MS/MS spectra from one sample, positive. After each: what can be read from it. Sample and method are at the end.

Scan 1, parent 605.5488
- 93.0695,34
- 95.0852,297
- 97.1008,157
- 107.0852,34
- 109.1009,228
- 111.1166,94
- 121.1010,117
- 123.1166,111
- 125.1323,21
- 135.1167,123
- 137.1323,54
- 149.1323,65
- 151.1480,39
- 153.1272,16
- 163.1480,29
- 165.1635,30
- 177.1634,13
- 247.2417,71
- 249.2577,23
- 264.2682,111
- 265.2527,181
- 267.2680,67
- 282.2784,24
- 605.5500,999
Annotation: Ion formula C39H73O4+; adduct and structure open. Class: Glycerolipids. Estimated probability 1.00. Elutes at 3524 s.
Fragment ions: 93.0695 C7H9+; 95.0852 C7H11+; 97.1008 C7H13+; 107.0852 C8H11+; 109.1009 C8H13+; 111.1166 C8H15+; 121.1010 C9H13+; 123.1166 C9H15+; 125.1323 C9H17+; 135.1167 C10H15+; 137.1323 C10H17+; 149.1323 C11H17+; 151.1480 C11H19+; 153.1272 C10H17O+; 163.1480 C12H19+; 165.1635 C12H21+; 177.1634 C13H21+; 247.2417 C18H31+; 249.2577 C18H33+; 265.2527 C18H33O+; 267.2680 C18H35O+; 605.5500 precursor

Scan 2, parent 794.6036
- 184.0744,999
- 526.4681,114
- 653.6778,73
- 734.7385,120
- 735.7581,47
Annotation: Lipid: PC O-38:5 (C46H84NO7P, [M+H]+). Sum composition; the individual chains are not resolved. Elutes at 3545 s.
Fragment ions: 184.0744 C12H10NO+

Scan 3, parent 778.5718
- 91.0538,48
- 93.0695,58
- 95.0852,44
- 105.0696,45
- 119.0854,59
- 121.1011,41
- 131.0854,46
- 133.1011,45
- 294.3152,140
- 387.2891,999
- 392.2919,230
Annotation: Ion formula C45H81NO7P+; adduct and structure open. Class: Glycerophospholipids. Estimated probability 1.00. Elutes at 3580 s.
Fragment ions: 91.0538 C7H7+; 93.0695 C7H9+; 95.0852 C7H11+; 105.0696 C8H9+; 119.0854 C9H11+; 121.1011 C9H13+; 131.0854 C10H11+; 133.1011 C10H13+; 294.3152 C20H40N+; 387.2891 C25H39O3+

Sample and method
Organism or sample type: Papio anubis
Acquired on: LTQ Orbitrap Velos (Thermo Scientific)
Material: fetal cardiac tissue
Dataset: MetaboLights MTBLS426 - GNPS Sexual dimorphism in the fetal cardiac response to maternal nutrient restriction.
